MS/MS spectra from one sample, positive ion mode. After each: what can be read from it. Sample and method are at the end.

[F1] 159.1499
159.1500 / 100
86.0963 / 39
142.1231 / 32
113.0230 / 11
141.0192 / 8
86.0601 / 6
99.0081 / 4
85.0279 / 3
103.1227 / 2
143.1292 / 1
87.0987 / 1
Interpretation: [M+H]+ of C8H18N2O: C3:0 Cadaverine, CCC(=O)NCCCCCN. It comes off at 32 s.
Candidates for C8H18N2O [M+H]+, with the chance of each: C3:0 Cadaverine, CCC(=O)NCCCCCN: 94% | something else: 6%

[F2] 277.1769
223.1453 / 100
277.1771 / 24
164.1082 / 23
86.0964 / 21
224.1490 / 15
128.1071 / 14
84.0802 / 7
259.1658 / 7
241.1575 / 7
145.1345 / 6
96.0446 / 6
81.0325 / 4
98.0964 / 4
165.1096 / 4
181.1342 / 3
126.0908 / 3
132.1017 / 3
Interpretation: Ion C12H25N2O5+, likely [M+H]+ of C12H24N2O5; structure open. It comes off at 32 s.
Candidates for C12H24N2O5 [M+H]+, with the chance of each: CC(=O)NCCCCCNCC(=O)C(O)C(O)CO (in silico): 15% | CC(=O)NCCCCCNCC1(O)OCC(O)C1O (in silico): 5% | something else: 80%

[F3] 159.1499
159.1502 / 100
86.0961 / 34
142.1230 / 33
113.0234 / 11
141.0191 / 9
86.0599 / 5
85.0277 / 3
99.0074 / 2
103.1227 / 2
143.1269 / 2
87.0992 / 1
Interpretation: [M+H]+ of C8H18N2O: C3:0 Cadaverine, CCC(=O)NCCCCCN. It comes off at 32 s.
Candidates for C8H18N2O [M+H]+, with the chance of each: C3:0 Cadaverine, CCC(=O)NCCCCCN: 94% | something else: 6%

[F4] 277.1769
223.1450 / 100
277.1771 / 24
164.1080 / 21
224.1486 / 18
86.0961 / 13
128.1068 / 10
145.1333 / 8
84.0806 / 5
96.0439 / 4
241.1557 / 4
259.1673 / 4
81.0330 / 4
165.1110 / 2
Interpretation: Ion C12H25N2O5+, likely [M+H]+ of C12H24N2O5; structure open. Likely class: Organooxygen compounds. It comes off at 33 s.
Candidates for C12H24N2O5 [M+H]+, with the chance of each: CC(=O)NCCCCCNCC(=O)C(O)C(O)CO (in silico): 15% | CC(=O)NCCCCCNCC1(O)OCC(O)C1O (in silico): 5% | something else: 80%

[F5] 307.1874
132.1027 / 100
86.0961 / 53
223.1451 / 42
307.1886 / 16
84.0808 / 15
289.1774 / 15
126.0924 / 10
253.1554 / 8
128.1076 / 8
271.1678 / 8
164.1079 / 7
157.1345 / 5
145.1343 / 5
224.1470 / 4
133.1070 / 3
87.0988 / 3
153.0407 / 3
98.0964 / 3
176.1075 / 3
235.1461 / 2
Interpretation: Ion C13H27N2O6+, likely [M+H]+ of C13H26N2O6; structure open. It comes off at 33 s.
Candidates for C13H26N2O6 [M+H]+, with the chance of each: CC(=O)NCCCCCNCC(=O)C(O)C(O)C(O)CO (in silico): 15% | CC(=O)NCCCCCNC(C=O)C(O)C(O)C(O)CO (in silico): 4% | something else: 81%

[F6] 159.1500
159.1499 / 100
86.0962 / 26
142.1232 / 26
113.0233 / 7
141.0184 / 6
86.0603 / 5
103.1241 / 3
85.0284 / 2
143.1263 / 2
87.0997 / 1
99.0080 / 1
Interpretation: [M+H]+ of C8H18N2O: C3:0 Cadaverine, CCC(=O)NCCCCCN. It comes off at 33 s.
Candidates for C8H18N2O [M+H]+, with the chance of each: C3:0 Cadaverine, CCC(=O)NCCCCCN: 95% | something else: 5%

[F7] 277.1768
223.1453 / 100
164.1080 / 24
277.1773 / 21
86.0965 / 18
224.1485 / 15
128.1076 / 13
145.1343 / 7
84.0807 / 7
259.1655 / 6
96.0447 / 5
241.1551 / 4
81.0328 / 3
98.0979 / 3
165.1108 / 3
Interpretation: Ion C12H25N2O5+, likely [M+H]+ of C12H24N2O5; structure open. Likely class: Organooxygen compounds. It comes off at 33 s.
Candidates for C12H24N2O5 [M+H]+, with the chance of each: CC(=O)NCCCCCNCC(=O)C(O)C(O)CO (in silico): 15% | CC(=O)NCCCCCNCC1(O)OCC(O)C1O (in silico): 5% | something else: 80%

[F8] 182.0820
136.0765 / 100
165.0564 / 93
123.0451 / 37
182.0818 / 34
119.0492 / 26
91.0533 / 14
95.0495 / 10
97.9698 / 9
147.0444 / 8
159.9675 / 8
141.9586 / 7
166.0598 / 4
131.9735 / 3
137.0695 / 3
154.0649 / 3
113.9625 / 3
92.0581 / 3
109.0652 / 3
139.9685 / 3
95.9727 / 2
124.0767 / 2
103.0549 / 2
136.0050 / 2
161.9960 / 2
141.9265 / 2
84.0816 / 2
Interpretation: C9H11NO3, seen as [M+H]+. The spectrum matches Tyrosine, NC(Cc1ccc(O)cc1)C(=O)O (MSI level 2). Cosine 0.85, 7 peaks. It comes off at 34 s.

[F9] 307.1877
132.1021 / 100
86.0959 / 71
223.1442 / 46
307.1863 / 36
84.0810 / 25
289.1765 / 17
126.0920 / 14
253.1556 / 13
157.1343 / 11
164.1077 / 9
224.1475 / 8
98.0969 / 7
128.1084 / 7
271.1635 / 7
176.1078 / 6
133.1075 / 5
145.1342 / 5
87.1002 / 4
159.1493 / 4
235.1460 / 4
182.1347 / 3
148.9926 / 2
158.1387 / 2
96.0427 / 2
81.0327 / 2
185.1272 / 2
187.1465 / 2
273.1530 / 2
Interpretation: Ion C13H27N2O6+, likely [M+H]+ of C13H26N2O6; structure open. It comes off at 35 s.
Candidates for C13H26N2O6 [M+H]+, with the chance of each: CC(=O)NCCCCCNCC(=O)C(O)C(O)C(O)CO (in silico): 15% | CC(=O)NCCCCCNC(C=O)C(O)C(O)C(O)CO (in silico): 4% | something else: 81%

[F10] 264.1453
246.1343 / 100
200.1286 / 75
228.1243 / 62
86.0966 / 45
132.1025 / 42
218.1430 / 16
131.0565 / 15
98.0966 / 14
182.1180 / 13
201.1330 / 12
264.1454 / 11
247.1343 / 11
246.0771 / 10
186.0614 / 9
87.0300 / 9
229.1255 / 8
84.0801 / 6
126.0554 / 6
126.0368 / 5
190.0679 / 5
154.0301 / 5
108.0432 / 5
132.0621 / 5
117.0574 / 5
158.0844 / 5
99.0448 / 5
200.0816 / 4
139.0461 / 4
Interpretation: Ion C11H22NO6+, likely [M+H]+ of C11H21NO6; structure open. It comes off at 36 s.
Candidates for C11H21NO6 [M+H]+, with the chance of each: CC(C)CC(NCC(=O)C(O)C(O)CO)C(=O)O: 19% | CC(C)CC(NCC1(O)OCC(O)C1O)C(=O)O (in silico): 6% | something else: 75%

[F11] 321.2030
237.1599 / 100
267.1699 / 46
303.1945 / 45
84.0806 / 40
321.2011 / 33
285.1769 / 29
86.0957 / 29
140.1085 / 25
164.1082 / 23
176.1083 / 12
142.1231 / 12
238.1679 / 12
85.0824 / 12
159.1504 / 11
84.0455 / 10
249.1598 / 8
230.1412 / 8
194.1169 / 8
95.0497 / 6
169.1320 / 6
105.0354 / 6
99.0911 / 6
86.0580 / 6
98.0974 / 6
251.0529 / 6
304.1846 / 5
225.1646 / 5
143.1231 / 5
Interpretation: Ion C14H29N2O6+, likely [M+H]+ of C14H28N2O6; structure open. It comes off at 40 s.
Candidates for C14H28N2O6 [M+H]+, with the chance of each: CCC(=O)NCCCCCNCC(=O)C(O)C(O)C(O)CO (in silico): 20% | something else: 80%

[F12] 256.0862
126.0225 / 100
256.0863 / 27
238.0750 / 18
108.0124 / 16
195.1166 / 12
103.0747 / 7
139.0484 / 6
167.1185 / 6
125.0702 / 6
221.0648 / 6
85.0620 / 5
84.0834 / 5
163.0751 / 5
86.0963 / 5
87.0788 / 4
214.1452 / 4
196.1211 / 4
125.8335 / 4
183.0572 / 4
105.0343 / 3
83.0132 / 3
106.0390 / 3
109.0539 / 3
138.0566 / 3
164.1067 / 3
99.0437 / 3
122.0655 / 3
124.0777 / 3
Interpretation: Ion C8H18NO6S+, likely [M+H]+ of C8H17NO6S; structure open. It comes off at 41 s.
Candidates for C8H17NO6S [M+H]+, with the chance of each: CC(C)(CO)C(O)C(=O)NCCS(=O)(=O)O: 32% | COCCOCCC(=O)NCCS(=O)(=O)O (in silico): 4% | something else: 64%

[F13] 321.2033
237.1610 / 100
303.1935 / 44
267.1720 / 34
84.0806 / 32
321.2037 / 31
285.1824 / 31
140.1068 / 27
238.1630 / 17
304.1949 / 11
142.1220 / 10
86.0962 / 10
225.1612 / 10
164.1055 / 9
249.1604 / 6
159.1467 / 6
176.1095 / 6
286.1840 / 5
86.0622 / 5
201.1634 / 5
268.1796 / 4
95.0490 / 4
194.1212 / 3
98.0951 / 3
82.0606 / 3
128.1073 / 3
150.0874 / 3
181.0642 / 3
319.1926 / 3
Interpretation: Ion C14H29N2O6+, likely [M+H]+ of C14H28N2O6; structure open. It comes off at 42 s.
Candidates for C14H28N2O6 [M+H]+, with the chance of each: CCC(=O)NCCCCCNCC(=O)C(O)C(O)C(O)CO (in silico): 20% | something else: 80%

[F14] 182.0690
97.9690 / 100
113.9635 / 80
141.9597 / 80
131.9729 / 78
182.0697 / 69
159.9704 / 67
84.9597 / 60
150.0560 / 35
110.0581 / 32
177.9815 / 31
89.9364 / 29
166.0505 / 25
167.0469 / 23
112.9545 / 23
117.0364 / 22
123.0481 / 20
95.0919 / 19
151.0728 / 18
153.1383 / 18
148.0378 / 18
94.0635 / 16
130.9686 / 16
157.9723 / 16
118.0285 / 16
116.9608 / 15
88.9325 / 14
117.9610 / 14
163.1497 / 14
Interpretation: Unassigned. It comes off at 54 s.

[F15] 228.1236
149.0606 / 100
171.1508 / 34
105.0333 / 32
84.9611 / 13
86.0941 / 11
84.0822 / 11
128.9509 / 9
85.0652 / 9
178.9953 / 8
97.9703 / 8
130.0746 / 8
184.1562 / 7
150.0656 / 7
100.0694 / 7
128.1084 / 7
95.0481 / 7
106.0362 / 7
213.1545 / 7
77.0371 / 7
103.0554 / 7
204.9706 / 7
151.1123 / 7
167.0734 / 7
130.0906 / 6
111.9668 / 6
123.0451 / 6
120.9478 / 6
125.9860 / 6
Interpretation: Ion formula C11H18NO4+; adduct and structure open. It comes off at 60 s.

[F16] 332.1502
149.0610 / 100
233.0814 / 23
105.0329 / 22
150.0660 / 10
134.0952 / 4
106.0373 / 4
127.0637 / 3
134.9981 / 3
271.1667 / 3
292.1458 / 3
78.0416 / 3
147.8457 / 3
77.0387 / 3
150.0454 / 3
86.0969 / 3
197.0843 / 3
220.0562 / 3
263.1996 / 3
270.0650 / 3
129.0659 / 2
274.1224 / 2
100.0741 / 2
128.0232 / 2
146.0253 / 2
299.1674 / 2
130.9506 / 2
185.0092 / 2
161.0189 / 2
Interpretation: Ion formula C18H22NO5+; adduct and structure open. It comes off at 77 s.

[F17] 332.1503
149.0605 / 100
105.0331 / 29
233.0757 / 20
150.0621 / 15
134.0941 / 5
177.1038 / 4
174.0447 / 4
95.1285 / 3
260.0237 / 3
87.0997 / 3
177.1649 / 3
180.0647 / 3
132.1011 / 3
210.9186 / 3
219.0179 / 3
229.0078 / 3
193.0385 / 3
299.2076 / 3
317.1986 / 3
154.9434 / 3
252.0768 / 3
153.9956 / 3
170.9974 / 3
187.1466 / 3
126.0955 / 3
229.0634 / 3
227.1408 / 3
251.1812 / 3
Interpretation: Ion formula C18H22NO5+; adduct and structure open. It comes off at 77 s.

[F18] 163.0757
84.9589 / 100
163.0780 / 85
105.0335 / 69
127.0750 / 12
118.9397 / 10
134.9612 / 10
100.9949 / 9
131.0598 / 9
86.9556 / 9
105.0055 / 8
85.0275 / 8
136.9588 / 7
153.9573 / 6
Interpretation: No annotation. It comes off at 113 s.

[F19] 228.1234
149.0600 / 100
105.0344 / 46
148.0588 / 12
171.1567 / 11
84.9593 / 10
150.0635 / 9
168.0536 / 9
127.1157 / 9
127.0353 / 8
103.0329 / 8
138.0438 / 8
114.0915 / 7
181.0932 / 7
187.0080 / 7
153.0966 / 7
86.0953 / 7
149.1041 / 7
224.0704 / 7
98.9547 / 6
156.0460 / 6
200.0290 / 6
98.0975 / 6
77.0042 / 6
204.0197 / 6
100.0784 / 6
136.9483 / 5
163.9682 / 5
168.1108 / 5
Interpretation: Ion formula C11H18NO4+; adduct and structure open. It comes off at 133 s.
Candidates for C11H14O4 [M+NH4]+, with the chance of each: 2-(2-Hydroxyethoxy)ethyl benzoate, O=C(OCCOCCO)c1ccccc1: 32% | 2-(methoxymethoxy)ethyl benzoate, COCOCCOC(=O)c1ccccc1: 4% | something else: 64%

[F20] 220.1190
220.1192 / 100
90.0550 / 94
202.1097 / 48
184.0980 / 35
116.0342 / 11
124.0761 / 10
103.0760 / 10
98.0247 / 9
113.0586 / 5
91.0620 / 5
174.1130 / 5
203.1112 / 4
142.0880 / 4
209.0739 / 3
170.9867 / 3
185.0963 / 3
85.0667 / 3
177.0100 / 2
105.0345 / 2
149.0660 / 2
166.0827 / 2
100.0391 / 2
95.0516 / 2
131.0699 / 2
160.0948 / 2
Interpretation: Level 2: pantothenic acid | C9H17NO5 | [M+H]+ | CC(C)(CO)C(O)C(=O)NCCC(=O)O. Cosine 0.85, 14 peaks. It comes off at 143 s.

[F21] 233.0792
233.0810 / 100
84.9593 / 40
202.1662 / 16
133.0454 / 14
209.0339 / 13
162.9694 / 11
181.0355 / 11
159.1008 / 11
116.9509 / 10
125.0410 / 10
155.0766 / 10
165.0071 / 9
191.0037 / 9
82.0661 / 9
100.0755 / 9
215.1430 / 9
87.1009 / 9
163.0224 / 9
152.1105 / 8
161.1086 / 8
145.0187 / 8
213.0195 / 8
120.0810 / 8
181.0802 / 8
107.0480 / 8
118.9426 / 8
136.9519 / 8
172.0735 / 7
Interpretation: No annotation. It comes off at 143 s.

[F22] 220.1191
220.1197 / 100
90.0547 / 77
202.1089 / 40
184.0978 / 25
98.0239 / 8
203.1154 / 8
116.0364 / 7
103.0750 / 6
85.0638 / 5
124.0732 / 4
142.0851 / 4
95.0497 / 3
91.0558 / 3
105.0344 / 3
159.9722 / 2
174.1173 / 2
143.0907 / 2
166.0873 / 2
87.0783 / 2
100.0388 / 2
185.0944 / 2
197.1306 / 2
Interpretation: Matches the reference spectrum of pantothenic acid. Formula C9H17NO5, ion [M+H]+, structure CC(C)(CO)C(O)C(=O)NCCC(=O)O. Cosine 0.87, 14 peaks. It comes off at 144 s.

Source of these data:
Organism: Homo sapiens
Mass spectrometer: maXis
Cesarean delivery: No
Treatment: antibiotic use: Never
Extract: 90% ethanol
Clinical group: rotavirus vaccine responder
Material: stool
Title: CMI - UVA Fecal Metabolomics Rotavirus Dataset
